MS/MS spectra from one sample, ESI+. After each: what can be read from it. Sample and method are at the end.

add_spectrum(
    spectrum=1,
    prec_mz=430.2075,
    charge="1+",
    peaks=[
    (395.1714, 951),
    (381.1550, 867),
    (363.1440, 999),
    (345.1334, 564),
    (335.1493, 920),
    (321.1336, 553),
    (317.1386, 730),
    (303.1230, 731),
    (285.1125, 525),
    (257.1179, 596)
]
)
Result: Likely formula C20H28O9 ([M+NH4]+, ion C20H32NO9+). Estimated probability 0.99. Eluted at 6.6 min.
Peaks: m/z 285.1125 C17H17O4+; m/z 303.1230 C17H19O5+; m/z 317.1386 C18H21O5+; m/z 321.1336 C17H21O6+; m/z 335.1493 C18H23O6+ (loss of C2H9NO3); m/z 345.1334 C19H21O6+ (loss of CH11NO3); m/z 363.1440 C19H23O7+ (loss of CH9NO2); m/z 381.1550 C19H25O8+ (loss of CH7NO); m/z 395.1714 C20H27O8+ (loss of H2O + NH3)

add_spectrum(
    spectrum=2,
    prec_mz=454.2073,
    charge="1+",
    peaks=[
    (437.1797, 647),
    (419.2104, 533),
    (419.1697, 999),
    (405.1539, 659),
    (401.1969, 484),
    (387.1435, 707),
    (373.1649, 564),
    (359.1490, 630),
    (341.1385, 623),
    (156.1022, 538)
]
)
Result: Ion formula C22H32NO9+; adduct and structure open. Estimated probability 1.00. Eluted at 6.6 min.
Peaks: m/z 156.1022 C8H14NO2+; m/z 341.1385 C20H21O5+; m/z 359.1490 C20H23O6+ (loss of C2H9NO3); m/z 373.1649 C21H25O6+ (loss of CH7NO3); m/z 387.1435 C21H23O7+ (loss of CH9NO2); m/z 405.1539 C21H25O8+ (loss of CH7NO); m/z 419.1697 C22H27O8+ (loss of H2O + NH3)

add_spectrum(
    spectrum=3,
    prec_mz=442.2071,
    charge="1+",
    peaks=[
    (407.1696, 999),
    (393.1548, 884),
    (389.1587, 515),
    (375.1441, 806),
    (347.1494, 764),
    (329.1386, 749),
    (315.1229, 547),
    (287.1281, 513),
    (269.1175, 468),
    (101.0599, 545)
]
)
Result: Likely formula C21H28O9 ([M+NH4]+, ion C21H32NO9+). Estimated probability 0.96. Eluted at 6.6 min.
Peaks: m/z 101.0599 C5H9O2+; m/z 315.1229 C18H19O5+; m/z 329.1386 C19H21O5+; m/z 347.1494 C19H23O6+ (loss of C2H9NO3); m/z 375.1441 C20H23O7+ (loss of CH9NO2); m/z 393.1548 C20H25O8+ (loss of CH7NO); m/z 407.1696 C21H27O8+ (loss of H2O + NH3)

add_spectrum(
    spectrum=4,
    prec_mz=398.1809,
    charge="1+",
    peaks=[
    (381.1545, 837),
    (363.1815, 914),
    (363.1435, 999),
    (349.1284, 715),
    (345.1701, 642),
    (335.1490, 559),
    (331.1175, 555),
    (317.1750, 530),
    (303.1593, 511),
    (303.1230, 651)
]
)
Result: Likely formula C19H24O8 ([M+NH4]+, ion C19H28NO8+). Estimated probability 0.99. Eluted at 6.6 min.
Peaks: m/z 303.1230 C17H19O5+ (loss of C2H9NO3); m/z 303.1593 C18H23O4+ (loss of CH5NO4); m/z 331.1175 C18H19O6+ (loss of CH9NO2); m/z 335.1490 C18H23O6+ (loss of CH5NO2); m/z 349.1284 C18H21O7+ (loss of CH7NO); m/z 363.1435 C19H23O7+ (loss of H2O + NH3); m/z 381.1545 C19H25O8+ (loss of NH3)

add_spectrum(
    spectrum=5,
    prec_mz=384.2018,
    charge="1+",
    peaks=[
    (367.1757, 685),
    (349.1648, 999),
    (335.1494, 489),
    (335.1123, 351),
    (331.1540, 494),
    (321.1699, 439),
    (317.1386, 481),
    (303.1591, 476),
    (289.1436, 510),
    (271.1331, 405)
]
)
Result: Likely formula C19H26O7 ([M+NH4]+, ion C19H30NO7+). Estimated probability 0.99. Eluted at 6.6 min.
Peaks: m/z 271.1331 C17H19O3+; m/z 289.1436 C17H21O4+ (loss of C2H9NO3); m/z 303.1591 C18H23O4+ (loss of CH7NO3); m/z 317.1386 C18H21O5+ (loss of CH9NO2); m/z 321.1699 C18H25O5+ (loss of CH5NO2); m/z 331.1540 C19H23O5+ (loss of 2 H2O + NH3); m/z 335.1494 C18H23O6+ (loss of CH7NO); m/z 349.1648 C19H25O6+ (loss of H2O + NH3); m/z 367.1757 C19H27O7+ (loss of NH3)

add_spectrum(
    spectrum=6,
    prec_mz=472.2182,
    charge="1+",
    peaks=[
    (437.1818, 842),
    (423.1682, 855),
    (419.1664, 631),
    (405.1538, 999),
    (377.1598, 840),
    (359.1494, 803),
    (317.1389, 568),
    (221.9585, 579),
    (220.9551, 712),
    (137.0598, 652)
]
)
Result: Likely formula C22H30O10 ([M+NH4]+, ion C22H34NO10+). Estimated probability 0.94. Eluted at 6.6 min.
Peaks: m/z 137.0598 C8H9O2+; m/z 359.1494 C20H23O6+; m/z 377.1598 C20H25O7+ (loss of C2H9NO3); m/z 405.1538 C21H25O8+ (loss of CH9NO2); m/z 437.1818 C22H29O9+ (loss of H2O + NH3)

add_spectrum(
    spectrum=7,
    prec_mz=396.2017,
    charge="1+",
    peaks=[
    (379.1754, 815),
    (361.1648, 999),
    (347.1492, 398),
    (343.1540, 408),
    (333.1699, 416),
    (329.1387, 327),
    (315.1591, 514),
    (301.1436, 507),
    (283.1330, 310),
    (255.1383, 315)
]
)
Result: Likely formula C20H26O7 ([M+NH4]+, ion C20H30NO7+). Estimated probability 0.99. Eluted at 6.6 min.
Peaks: m/z 255.1383 C17H19O2+; m/z 283.1330 C18H19O3+; m/z 301.1436 C18H21O4+ (loss of C2H9NO3); m/z 315.1591 C19H23O4+ (loss of CH7NO3); m/z 329.1387 C19H21O5+ (loss of CH9NO2); m/z 333.1699 C19H25O5+ (loss of CH5NO2); m/z 343.1540 C20H23O5+ (loss of 2 H2O + NH3); m/z 347.1492 C19H23O6+ (loss of CH7NO); m/z 361.1648 C20H25O6+ (loss of H2O + NH3); m/z 379.1754 C20H27O7+ (loss of NH3)

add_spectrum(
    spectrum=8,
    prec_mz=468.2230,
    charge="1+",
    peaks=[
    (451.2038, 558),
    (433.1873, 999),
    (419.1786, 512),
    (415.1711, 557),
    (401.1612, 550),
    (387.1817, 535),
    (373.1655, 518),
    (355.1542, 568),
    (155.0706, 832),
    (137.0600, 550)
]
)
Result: Likely formula C23H30O9 ([M+NH4]+, ion C23H34NO9+). Estimated probability 0.97. Eluted at 6.6 min.
Peaks: m/z 137.0600 C8H9O2+; m/z 155.0706 C8H11O3+; m/z 355.1542 C21H23O5+; m/z 373.1655 C21H25O6+ (loss of C2H9NO3); m/z 387.1817 C22H27O6+ (loss of CH7NO3); m/z 401.1612 C22H25O7+ (loss of CH9NO2); m/z 433.1873 C23H29O8+ (loss of H2O + NH3)

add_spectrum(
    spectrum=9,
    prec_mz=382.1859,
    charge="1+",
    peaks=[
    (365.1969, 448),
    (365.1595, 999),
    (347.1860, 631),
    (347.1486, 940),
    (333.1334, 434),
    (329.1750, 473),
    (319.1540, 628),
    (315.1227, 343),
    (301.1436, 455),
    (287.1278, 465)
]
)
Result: Likely formula C19H24O7 ([M+NH4]+, ion C19H28NO7+). Estimated probability 0.94. Eluted at 6.6 min.
Peaks: m/z 287.1278 C17H19O4+ (loss of C2H9NO3); m/z 301.1436 C18H21O4+ (loss of CH7NO3); m/z 315.1227 C18H19O5+ (loss of CH9NO2); m/z 319.1540 C18H23O5+ (loss of CH5NO2); m/z 333.1334 C18H21O6+ (loss of CH7NO); m/z 347.1486 C19H23O6+ (loss of H2O + NH3); m/z 365.1595 C19H25O7+ (loss of NH3)

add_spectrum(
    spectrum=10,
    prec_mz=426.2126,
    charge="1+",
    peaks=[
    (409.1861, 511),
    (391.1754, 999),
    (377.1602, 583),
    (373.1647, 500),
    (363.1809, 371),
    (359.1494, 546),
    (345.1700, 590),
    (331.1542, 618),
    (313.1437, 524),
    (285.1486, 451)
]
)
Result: Likely formula C21H28O8 ([M+NH4]+, ion C21H32NO8+). Estimated probability 0.97. Eluted at 6.6 min.
Peaks: m/z 285.1486 C18H21O3+; m/z 313.1437 C19H21O4+; m/z 331.1542 C19H23O5+ (loss of C2H9NO3); m/z 345.1700 C20H25O5+ (loss of CH7NO3); m/z 359.1494 C20H23O6+ (loss of CH9NO2); m/z 363.1809 C20H27O6+ (loss of CH5NO2); m/z 373.1647 C21H25O6+ (loss of 2 H2O + NH3); m/z 377.1602 C20H25O7+ (loss of CH7NO); m/z 391.1754 C21H27O7+ (loss of H2O + NH3); m/z 409.1861 C21H29O8+ (loss of NH3)

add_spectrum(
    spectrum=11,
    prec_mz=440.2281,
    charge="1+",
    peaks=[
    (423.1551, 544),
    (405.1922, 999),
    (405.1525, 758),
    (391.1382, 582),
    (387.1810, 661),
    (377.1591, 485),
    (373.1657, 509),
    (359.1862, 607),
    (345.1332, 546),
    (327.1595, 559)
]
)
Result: Likely formula C22H30O8 ([M+NH4]+, ion C22H34NO8+). Estimated probability 0.96. Eluted at 6.6 min.
Peaks: m/z 327.1595 C20H23O4+; m/z 345.1332 C19H21O6+ (loss of C3H13NO2); m/z 359.1862 C21H27O5+ (loss of CH7NO3); m/z 373.1657 C21H25O6+ (loss of CH9NO2); m/z 377.1591 C20H25O7+ (loss of C2H9NO); m/z 387.1810 C22H27O6+ (loss of 2 H2O + NH3); m/z 405.1922 C22H29O7+ (loss of H2O + NH3)

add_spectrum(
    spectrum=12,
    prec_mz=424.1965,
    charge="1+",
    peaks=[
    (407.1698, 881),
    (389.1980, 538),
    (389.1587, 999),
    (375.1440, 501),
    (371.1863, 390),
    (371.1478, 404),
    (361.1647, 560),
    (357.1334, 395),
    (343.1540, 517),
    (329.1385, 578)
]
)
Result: Likely formula C21H26O8 ([M+NH4]+, ion C21H30NO8+). Estimated probability 0.95. Eluted at 6.6 min.
Peaks: m/z 329.1385 C19H21O5+ (loss of C2H9NO3); m/z 343.1540 C20H23O5+ (loss of CH7NO3); m/z 357.1334 C20H21O6+ (loss of CH9NO2); m/z 361.1647 C20H25O6+ (loss of CH5NO2); m/z 375.1440 C20H23O7+ (loss of CH7NO); m/z 389.1587 C21H25O7+ (loss of H2O + NH3); m/z 407.1698 C21H27O8+ (loss of NH3)

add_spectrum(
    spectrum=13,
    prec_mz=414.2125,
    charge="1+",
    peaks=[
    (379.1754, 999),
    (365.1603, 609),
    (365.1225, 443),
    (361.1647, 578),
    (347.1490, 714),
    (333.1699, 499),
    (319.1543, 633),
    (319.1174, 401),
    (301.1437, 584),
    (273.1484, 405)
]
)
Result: Likely formula C20H28O8 ([M+NH4]+, ion C20H32NO8+). Estimated probability 0.99. Eluted at 6.6 min.
Peaks: m/z 273.1484 C17H21O3+; m/z 301.1437 C18H21O4+; m/z 319.1174 C17H19O6+ (loss of C3H13NO2); m/z 319.1543 C18H23O5+ (loss of C2H9NO3); m/z 333.1699 C19H25O5+ (loss of CH7NO3); m/z 347.1490 C19H23O6+ (loss of CH9NO2); m/z 361.1647 C20H25O6+ (loss of 2 H2O + NH3); m/z 365.1603 C19H25O7+ (loss of CH7NO); m/z 379.1754 C20H27O7+ (loss of H2O + NH3)

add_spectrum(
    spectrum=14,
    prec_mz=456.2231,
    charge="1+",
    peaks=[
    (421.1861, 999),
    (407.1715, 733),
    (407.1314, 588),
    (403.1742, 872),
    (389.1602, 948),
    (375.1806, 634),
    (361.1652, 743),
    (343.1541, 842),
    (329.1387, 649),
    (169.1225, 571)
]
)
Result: Ion formula C22H34NO9+; adduct and structure open. Estimated probability 1.00. Eluted at 6.7 min.
Peaks: m/z 169.1225 C10H17O2+; m/z 329.1387 C19H21O5+; m/z 343.1541 C20H23O5+; m/z 361.1652 C20H25O6+ (loss of C2H9NO3); m/z 375.1806 C21H27O6+ (loss of CH7NO3); m/z 389.1602 C21H25O7+ (loss of CH9NO2); m/z 407.1715 C21H27O8+ (loss of CH7NO); m/z 421.1861 C22H29O8+ (loss of H2O + NH3)

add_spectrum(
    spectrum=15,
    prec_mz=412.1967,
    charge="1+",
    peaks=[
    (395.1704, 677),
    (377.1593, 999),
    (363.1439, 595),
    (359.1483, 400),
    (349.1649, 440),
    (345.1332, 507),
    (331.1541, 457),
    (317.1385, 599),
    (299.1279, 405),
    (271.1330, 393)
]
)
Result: Likely formula C20H26O8 ([M+NH4]+, ion C20H30NO8+). Estimated probability 0.98. Eluted at 6.7 min.
Peaks: m/z 271.1330 C17H19O3+; m/z 299.1279 C18H19O4+; m/z 317.1385 C18H21O5+ (loss of C2H9NO3); m/z 331.1541 C19H23O5+ (loss of CH7NO3); m/z 345.1332 C19H21O6+ (loss of CH9NO2); m/z 349.1649 C19H25O6+ (loss of CH5NO2); m/z 359.1483 C20H23O6+ (loss of 2 H2O + NH3); m/z 363.1439 C19H23O7+ (loss of CH7NO); m/z 377.1593 C20H25O7+ (loss of H2O + NH3); m/z 395.1704 C20H27O8+ (loss of NH3)

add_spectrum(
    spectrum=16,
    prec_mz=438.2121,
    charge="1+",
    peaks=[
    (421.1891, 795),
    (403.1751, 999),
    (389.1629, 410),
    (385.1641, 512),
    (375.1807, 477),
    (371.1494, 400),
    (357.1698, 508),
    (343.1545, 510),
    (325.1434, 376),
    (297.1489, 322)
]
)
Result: Likely formula C22H28O8 ([M+NH4]+, ion C22H32NO8+). Class: Prenol lipids. Estimated probability 0.97. Eluted at 6.7 min.
Peaks: m/z 297.1489 C19H21O3+; m/z 325.1434 C20H21O4+; m/z 343.1545 C20H23O5+ (loss of C2H9NO3); m/z 357.1698 C21H25O5+ (loss of CH7NO3); m/z 371.1494 C21H23O6+ (loss of CH9NO2); m/z 375.1807 C21H27O6+ (loss of CH5NO2); m/z 385.1641 C22H25O6+ (loss of 2 H2O + NH3); m/z 403.1751 C22H27O7+ (loss of H2O + NH3)

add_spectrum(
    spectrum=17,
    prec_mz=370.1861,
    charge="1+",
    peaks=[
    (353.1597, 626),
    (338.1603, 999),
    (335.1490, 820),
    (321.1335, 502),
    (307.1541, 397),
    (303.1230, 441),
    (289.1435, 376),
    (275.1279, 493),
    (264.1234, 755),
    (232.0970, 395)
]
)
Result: Ion formula C18H28NO7+; adduct and structure open. Estimated probability 1.00. Eluted at 6.7 min.
Peaks: m/z 264.1234 C14H18NO4+; m/z 275.1279 C16H19O4+ (loss of C2H9NO3); m/z 289.1435 C17H21O4+ (loss of CH7NO3); m/z 303.1230 C17H19O5+ (loss of CH9NO2); m/z 307.1541 C17H23O5+ (loss of CH5NO2); m/z 321.1335 C17H21O6+ (loss of CH7NO); m/z 335.1490 C18H23O6+ (loss of H2O + NH3); m/z 338.1603 C17H24NO6+ (loss of CH4O); m/z 353.1597 C18H25O7+ (loss of NH3)

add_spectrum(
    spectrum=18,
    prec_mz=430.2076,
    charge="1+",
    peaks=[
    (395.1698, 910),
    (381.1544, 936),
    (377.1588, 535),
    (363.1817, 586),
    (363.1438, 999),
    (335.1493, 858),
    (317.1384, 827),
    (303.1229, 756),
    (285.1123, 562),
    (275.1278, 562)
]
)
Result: Likely formula C20H28O9 ([M+NH4]+, ion C20H32NO9+). Estimated probability 0.96. Eluted at 6.7 min.
Peaks: m/z 285.1123 C17H17O4+; m/z 303.1229 C17H19O5+; m/z 317.1384 C18H21O5+; m/z 335.1493 C18H23O6+ (loss of C2H9NO3); m/z 363.1438 C19H23O7+ (loss of CH9NO2); m/z 377.1588 C20H25O7+ (loss of 2 H2O + NH3); m/z 381.1544 C19H25O8+ (loss of CH7NO); m/z 395.1698 C20H27O8+ (loss of H2O + NH3)

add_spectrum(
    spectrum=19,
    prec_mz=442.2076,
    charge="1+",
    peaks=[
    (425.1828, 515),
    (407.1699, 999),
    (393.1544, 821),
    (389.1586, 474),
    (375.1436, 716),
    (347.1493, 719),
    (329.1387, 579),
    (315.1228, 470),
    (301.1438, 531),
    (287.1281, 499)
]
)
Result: Likely formula C21H28O9 ([M+NH4]+, ion C21H32NO9+). Estimated probability 0.97. Eluted at 6.7 min.
Peaks: m/z 301.1438 C18H21O4+; m/z 315.1228 C18H19O5+; m/z 329.1387 C19H21O5+; m/z 347.1493 C19H23O6+ (loss of C2H9NO3); m/z 375.1436 C20H23O7+ (loss of CH9NO2); m/z 393.1544 C20H25O8+ (loss of CH7NO); m/z 407.1699 C21H27O8+ (loss of H2O + NH3)

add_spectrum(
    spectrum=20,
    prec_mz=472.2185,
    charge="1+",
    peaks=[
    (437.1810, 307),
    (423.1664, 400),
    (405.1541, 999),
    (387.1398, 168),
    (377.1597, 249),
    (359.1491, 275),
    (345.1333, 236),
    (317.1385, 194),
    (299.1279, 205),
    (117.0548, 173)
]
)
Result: Likely formula C22H30O10 ([M+NH4]+, ion C22H34NO10+). Estimated probability 0.95. Eluted at 6.7 min.
Peaks: m/z 117.0548 C5H9O3+; m/z 345.1333 C19H21O6+; m/z 359.1491 C20H23O6+; m/z 377.1597 C20H25O7+ (loss of C2H9NO3); m/z 405.1541 C21H25O8+ (loss of CH9NO2); m/z 423.1664 C21H27O9+ (loss of CH7NO); m/z 437.1810 C22H29O9+ (loss of H2O + NH3)

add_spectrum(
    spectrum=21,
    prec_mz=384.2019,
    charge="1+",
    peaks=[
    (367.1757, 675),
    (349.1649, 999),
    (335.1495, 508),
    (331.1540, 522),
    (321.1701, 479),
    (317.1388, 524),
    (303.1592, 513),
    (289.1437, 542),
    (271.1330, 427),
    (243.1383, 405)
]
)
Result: Likely formula C19H26O7 ([M+NH4]+, ion C19H30NO7+). Estimated probability 0.99. Eluted at 6.7 min.
Peaks: m/z 243.1383 C16H19O2+; m/z 271.1330 C17H19O3+; m/z 289.1437 C17H21O4+ (loss of C2H9NO3); m/z 303.1592 C18H23O4+ (loss of CH7NO3); m/z 317.1388 C18H21O5+ (loss of CH9NO2); m/z 321.1701 C18H25O5+ (loss of CH5NO2); m/z 331.1540 C19H23O5+ (loss of 2 H2O + NH3); m/z 335.1495 C18H23O6+ (loss of CH7NO); m/z 349.1649 C19H25O6+ (loss of H2O + NH3); m/z 367.1757 C19H27O7+ (loss of NH3)

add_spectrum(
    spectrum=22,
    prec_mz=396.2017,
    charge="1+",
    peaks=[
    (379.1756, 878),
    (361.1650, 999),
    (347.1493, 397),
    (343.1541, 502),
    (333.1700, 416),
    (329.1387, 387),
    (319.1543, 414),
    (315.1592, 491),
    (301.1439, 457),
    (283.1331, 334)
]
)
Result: Likely formula C20H26O7 ([M+NH4]+, ion C20H30NO7+). Estimated probability 0.97. Eluted at 6.7 min.
Peaks: m/z 283.1331 C18H19O3+; m/z 301.1439 C18H21O4+ (loss of C2H9NO3); m/z 315.1592 C19H23O4+ (loss of CH7NO3); m/z 319.1543 C18H23O5+ (loss of C2H7NO2); m/z 329.1387 C19H21O5+ (loss of CH9NO2); m/z 333.1700 C19H25O5+ (loss of CH5NO2); m/z 343.1541 C20H23O5+ (loss of 2 H2O + NH3); m/z 347.1493 C19H23O6+ (loss of CH7NO); m/z 361.1650 C20H25O6+ (loss of H2O + NH3); m/z 379.1756 C20H27O7+ (loss of NH3)

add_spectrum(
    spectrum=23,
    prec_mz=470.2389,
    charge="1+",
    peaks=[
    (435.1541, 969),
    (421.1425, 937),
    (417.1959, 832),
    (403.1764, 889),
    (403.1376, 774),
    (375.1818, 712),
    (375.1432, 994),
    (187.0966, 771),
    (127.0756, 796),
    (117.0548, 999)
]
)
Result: Likely formula C23H32O9 ([M+NH4]+, ion C23H36NO9+). Estimated probability 0.91. Eluted at 6.7 min.
Peaks: m/z 117.0548 C5H9O3+; m/z 127.0756 C7H11O2+; m/z 187.0966 C9H15O4+; m/z 375.1432 C20H23O7+ (loss of C3H13NO2); m/z 375.1818 C21H27O6+ (loss of C2H9NO3); m/z 403.1764 C22H27O7+ (loss of CH9NO2)

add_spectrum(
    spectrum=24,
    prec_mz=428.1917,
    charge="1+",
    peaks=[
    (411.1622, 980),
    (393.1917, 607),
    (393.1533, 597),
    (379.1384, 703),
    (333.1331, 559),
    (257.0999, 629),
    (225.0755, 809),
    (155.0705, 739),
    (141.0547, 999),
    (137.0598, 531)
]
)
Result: Likely formula C20H26O9 ([M+NH4]+, ion C20H30NO9+). Estimated probability 0.97. Eluted at 6.7 min.
Peaks: m/z 137.0598 C8H9O2+; m/z 141.0547 C7H9O3+; m/z 155.0705 C8H11O3+; m/z 225.0755 C11H13O5+; m/z 333.1331 C18H21O6+ (loss of C2H9NO3); m/z 379.1384 C19H23O8+ (loss of CH7NO)

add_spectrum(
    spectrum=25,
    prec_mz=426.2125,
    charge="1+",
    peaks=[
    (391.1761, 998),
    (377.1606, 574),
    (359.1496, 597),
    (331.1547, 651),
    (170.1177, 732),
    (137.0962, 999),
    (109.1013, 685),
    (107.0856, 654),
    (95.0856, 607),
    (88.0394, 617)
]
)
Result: Ion formula C21H32NO8+; adduct and structure open. Estimated probability 0.98. Eluted at 6.7 min.
Peaks: m/z 95.0856 C7H11+; m/z 107.0856 C8H11+; m/z 109.1013 C8H13+; m/z 137.0962 C9H13O+; m/z 170.1177 C9H16NO2+; m/z 331.1547 C19H23O5+ (loss of C2H9NO3); m/z 359.1496 C20H23O6+ (loss of CH9NO2); m/z 377.1606 C20H25O7+ (loss of CH7NO); m/z 391.1761 C21H27O7+ (loss of H2O + NH3)

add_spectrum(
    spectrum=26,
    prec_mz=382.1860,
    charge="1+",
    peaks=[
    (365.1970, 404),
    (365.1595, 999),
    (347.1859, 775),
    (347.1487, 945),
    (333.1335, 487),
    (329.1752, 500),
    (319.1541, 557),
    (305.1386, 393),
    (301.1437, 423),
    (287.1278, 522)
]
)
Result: Ion formula C19H28NO7+; adduct and structure open. Estimated probability 0.99. Eluted at 6.7 min.
Peaks: m/z 287.1278 C17H19O4+ (loss of C2H9NO3); m/z 301.1437 C18H21O4+ (loss of CH7NO3); m/z 305.1386 C17H21O5+ (loss of C2H7NO2); m/z 319.1541 C18H23O5+ (loss of CH5NO2); m/z 333.1335 C18H21O6+ (loss of CH7NO); m/z 347.1487 C19H23O6+ (loss of H2O + NH3); m/z 365.1595 C19H25O7+ (loss of NH3)

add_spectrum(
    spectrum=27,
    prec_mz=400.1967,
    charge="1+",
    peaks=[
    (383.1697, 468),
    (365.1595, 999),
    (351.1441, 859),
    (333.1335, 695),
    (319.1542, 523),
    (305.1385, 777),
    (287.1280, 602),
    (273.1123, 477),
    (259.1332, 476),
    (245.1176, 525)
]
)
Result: Likely formula C19H26O8 ([M+NH4]+, ion C19H30NO8+). Estimated probability 0.99. Eluted at 6.8 min.
Peaks: m/z 259.1332 C16H19O3+; m/z 273.1123 C16H17O4+; m/z 287.1280 C17H19O4+; m/z 305.1385 C17H21O5+ (loss of C2H9NO3); m/z 319.1542 C18H23O5+ (loss of CH7NO3); m/z 333.1335 C18H21O6+ (loss of CH9NO2); m/z 351.1441 C18H23O7+ (loss of CH7NO); m/z 365.1595 C19H25O7+ (loss of H2O + NH3); m/z 383.1697 C19H27O8+ (loss of NH3)

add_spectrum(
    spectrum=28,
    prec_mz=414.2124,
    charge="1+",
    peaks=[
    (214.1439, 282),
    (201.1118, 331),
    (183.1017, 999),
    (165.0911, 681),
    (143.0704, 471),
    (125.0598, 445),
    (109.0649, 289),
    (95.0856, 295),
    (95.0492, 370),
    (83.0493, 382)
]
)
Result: Ion formula C20H32NO8+; adduct and structure open. Estimated probability 1.00. Eluted at 6.8 min.
Peaks: m/z 83.0493 C5H7O+; m/z 95.0492 C6H7O+; m/z 95.0856 C7H11+; m/z 109.0649 C7H9O+; m/z 125.0598 C7H9O2+; m/z 143.0704 C7H11O3+; m/z 165.0911 C10H13O2+; m/z 183.1017 C10H15O3+; m/z 201.1118 C10H17O4+; m/z 214.1439 C11H20NO3+

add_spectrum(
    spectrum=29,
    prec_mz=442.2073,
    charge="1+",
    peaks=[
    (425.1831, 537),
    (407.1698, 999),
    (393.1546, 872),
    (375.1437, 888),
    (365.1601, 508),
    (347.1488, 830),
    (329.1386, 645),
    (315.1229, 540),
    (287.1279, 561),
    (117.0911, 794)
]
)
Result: Likely formula C21H28O9 ([M+NH4]+, ion C21H32NO9+). Estimated probability 0.98. Eluted at 6.8 min.
Peaks: m/z 117.0911 C6H13O2+; m/z 315.1229 C18H19O5+; m/z 329.1386 C19H21O5+; m/z 347.1488 C19H23O6+ (loss of C2H9NO3); m/z 365.1601 C19H25O7+ (loss of C2H7NO2); m/z 375.1437 C20H23O7+ (loss of CH9NO2); m/z 393.1546 C20H25O8+ (loss of CH7NO); m/z 407.1698 C21H27O8+ (loss of H2O + NH3)

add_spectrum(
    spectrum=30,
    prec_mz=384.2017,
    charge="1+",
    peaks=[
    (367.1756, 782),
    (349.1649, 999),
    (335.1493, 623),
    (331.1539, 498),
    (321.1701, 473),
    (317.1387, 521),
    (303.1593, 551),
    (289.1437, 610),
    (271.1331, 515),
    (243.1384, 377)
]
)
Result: Likely formula C19H26O7 ([M+NH4]+, ion C19H30NO7+). Estimated probability 0.99. Eluted at 6.8 min.
Peaks: m/z 243.1384 C16H19O2+; m/z 271.1331 C17H19O3+; m/z 289.1437 C17H21O4+ (loss of C2H9NO3); m/z 303.1593 C18H23O4+ (loss of CH7NO3); m/z 317.1387 C18H21O5+ (loss of CH9NO2); m/z 321.1701 C18H25O5+ (loss of CH5NO2); m/z 331.1539 C19H23O5+ (loss of 2 H2O + NH3); m/z 335.1493 C18H23O6+ (loss of CH7NO); m/z 349.1649 C19H25O6+ (loss of H2O + NH3); m/z 367.1756 C19H27O7+ (loss of NH3)

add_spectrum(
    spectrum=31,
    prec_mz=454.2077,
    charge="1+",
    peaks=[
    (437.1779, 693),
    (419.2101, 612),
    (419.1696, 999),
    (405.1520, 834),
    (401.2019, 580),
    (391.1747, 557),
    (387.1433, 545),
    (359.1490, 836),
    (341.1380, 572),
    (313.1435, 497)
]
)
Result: Likely formula C22H28O9 ([M+NH4]+, ion C22H32NO9+). Estimated probability 0.96. Eluted at 6.8 min.
Peaks: m/z 313.1435 C19H21O4+; m/z 341.1380 C20H21O5+; m/z 359.1490 C20H23O6+ (loss of C2H9NO3); m/z 387.1433 C21H23O7+ (loss of CH9NO2); m/z 391.1747 C21H27O7+ (loss of CH5NO2); m/z 419.1696 C22H27O8+ (loss of H2O + NH3)

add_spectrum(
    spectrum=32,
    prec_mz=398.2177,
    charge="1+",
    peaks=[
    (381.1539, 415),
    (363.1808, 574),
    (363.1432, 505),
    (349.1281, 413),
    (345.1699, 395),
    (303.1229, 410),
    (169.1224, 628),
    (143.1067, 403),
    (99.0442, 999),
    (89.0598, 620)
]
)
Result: Likely formula C20H28O7 ([M+NH4]+, ion C20H32NO7+). Estimated probability 0.96. Eluted at 6.8 min.
Peaks: m/z 89.0598 C4H9O2+; m/z 99.0442 C5H7O2+; m/z 143.1067 C8H15O2+; m/z 169.1224 C10H17O2+; m/z 303.1229 C17H19O5+ (loss of C3H13NO2); m/z 345.1699 C20H25O5+ (loss of 2 H2O + NH3); m/z 363.1808 C20H27O6+ (loss of H2O + NH3)

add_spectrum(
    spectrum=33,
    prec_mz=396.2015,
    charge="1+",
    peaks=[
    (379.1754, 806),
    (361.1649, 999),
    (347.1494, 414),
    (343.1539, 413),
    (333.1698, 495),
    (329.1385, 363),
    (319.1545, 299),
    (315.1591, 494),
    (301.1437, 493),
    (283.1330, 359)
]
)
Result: Likely formula C20H26O7 ([M+NH4]+, ion C20H30NO7+). Estimated probability 0.97. Eluted at 6.8 min.
Peaks: m/z 283.1330 C18H19O3+; m/z 301.1437 C18H21O4+ (loss of C2H9NO3); m/z 315.1591 C19H23O4+ (loss of CH7NO3); m/z 319.1545 C18H23O5+ (loss of C2H7NO2); m/z 329.1385 C19H21O5+ (loss of CH9NO2); m/z 333.1698 C19H25O5+ (loss of CH5NO2); m/z 343.1539 C20H23O5+ (loss of 2 H2O + NH3); m/z 347.1494 C19H23O6+ (loss of CH7NO); m/z 361.1649 C20H25O6+ (loss of H2O + NH3); m/z 379.1754 C20H27O7+ (loss of NH3)

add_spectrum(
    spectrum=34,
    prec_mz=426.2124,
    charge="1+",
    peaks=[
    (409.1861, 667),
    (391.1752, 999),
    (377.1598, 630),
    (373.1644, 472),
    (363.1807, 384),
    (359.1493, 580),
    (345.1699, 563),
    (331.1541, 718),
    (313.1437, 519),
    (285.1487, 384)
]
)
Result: Likely formula C21H28O8 ([M+NH4]+, ion C21H32NO8+). Estimated probability 0.95. Eluted at 6.8 min.
Peaks: m/z 285.1487 C18H21O3+; m/z 313.1437 C19H21O4+; m/z 331.1541 C19H23O5+ (loss of C2H9NO3); m/z 345.1699 C20H25O5+ (loss of CH7NO3); m/z 359.1493 C20H23O6+ (loss of CH9NO2); m/z 363.1807 C20H27O6+ (loss of CH5NO2); m/z 373.1644 C21H25O6+ (loss of 2 H2O + NH3); m/z 377.1598 C20H25O7+ (loss of CH7NO); m/z 391.1752 C21H27O7+ (loss of H2O + NH3); m/z 409.1861 C21H29O8+ (loss of NH3)

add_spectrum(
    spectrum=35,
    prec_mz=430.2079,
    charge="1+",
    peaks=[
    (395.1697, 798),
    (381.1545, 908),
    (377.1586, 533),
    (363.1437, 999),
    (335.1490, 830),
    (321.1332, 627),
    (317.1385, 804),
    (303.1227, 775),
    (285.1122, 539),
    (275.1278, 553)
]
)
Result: Likely formula C20H28O9 ([M+NH4]+, ion C20H32NO9+). Estimated probability 0.96. Eluted at 6.8 min.
Peaks: m/z 285.1122 C17H17O4+; m/z 303.1227 C17H19O5+; m/z 317.1385 C18H21O5+; m/z 321.1332 C17H21O6+; m/z 335.1490 C18H23O6+ (loss of C2H9NO3); m/z 363.1437 C19H23O7+ (loss of CH9NO2); m/z 381.1545 C19H25O8+ (loss of CH7NO); m/z 395.1697 C20H27O8+ (loss of H2O + NH3)

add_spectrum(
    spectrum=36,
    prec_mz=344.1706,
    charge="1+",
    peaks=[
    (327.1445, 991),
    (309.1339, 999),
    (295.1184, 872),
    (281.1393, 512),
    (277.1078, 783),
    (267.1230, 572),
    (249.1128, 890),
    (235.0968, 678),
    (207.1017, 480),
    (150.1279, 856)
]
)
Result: Ion formula C16H26NO7+; adduct and structure open. Estimated probability 1.00. Eluted at 6.8 min.
Peaks: m/z 150.1279 C10H16N+; m/z 207.1017 C12H15O3+; m/z 235.0968 C13H15O4+; m/z 249.1128 C14H17O4+ (loss of C2H9NO3); m/z 267.1230 C14H19O5+ (loss of C2H7NO2); m/z 277.1078 C15H17O5+ (loss of CH9NO2); m/z 281.1393 C15H21O5+ (loss of CH5NO2); m/z 295.1184 C15H19O6+ (loss of CH7NO); m/z 309.1339 C16H21O6+ (loss of H2O + NH3); m/z 327.1445 C16H23O7+ (loss of NH3)

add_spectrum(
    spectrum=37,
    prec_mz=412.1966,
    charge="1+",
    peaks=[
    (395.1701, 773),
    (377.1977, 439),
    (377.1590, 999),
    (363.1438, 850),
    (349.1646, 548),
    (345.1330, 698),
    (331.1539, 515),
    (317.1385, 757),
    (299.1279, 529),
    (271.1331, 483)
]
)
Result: Likely formula C20H26O8 ([M+NH4]+, ion C20H30NO8+). Estimated probability 0.98. Eluted at 6.9 min.
Peaks: m/z 271.1331 C17H19O3+; m/z 299.1279 C18H19O4+; m/z 317.1385 C18H21O5+ (loss of C2H9NO3); m/z 331.1539 C19H23O5+ (loss of CH7NO3); m/z 345.1330 C19H21O6+ (loss of CH9NO2); m/z 349.1646 C19H25O6+ (loss of CH5NO2); m/z 363.1438 C19H23O7+ (loss of CH7NO); m/z 377.1590 C20H25O7+ (loss of H2O + NH3); m/z 395.1701 C20H27O8+ (loss of NH3)

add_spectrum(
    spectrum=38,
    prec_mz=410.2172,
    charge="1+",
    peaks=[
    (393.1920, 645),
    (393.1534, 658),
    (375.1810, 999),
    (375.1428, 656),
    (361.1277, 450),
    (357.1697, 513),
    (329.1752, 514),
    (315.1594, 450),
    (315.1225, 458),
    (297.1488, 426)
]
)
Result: Likely formula C21H28O7 ([M+NH4]+, ion C21H32NO7+). Estimated probability 0.96. Eluted at 6.9 min.
Peaks: m/z 297.1488 C19H21O3+; m/z 315.1225 C18H19O5+ (loss of C3H13NO2); m/z 315.1594 C19H23O4+ (loss of C2H9NO3); m/z 329.1752 C20H25O4+ (loss of CH7NO3); m/z 357.1697 C21H25O5+ (loss of 2 H2O + NH3); m/z 375.1810 C21H27O6+ (loss of H2O + NH3); m/z 393.1920 C21H29O7+ (loss of NH3)

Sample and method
Source given for the study: Ocean Environmental Samples
MS platform: Q Exactive
Method: Q Exactive
Data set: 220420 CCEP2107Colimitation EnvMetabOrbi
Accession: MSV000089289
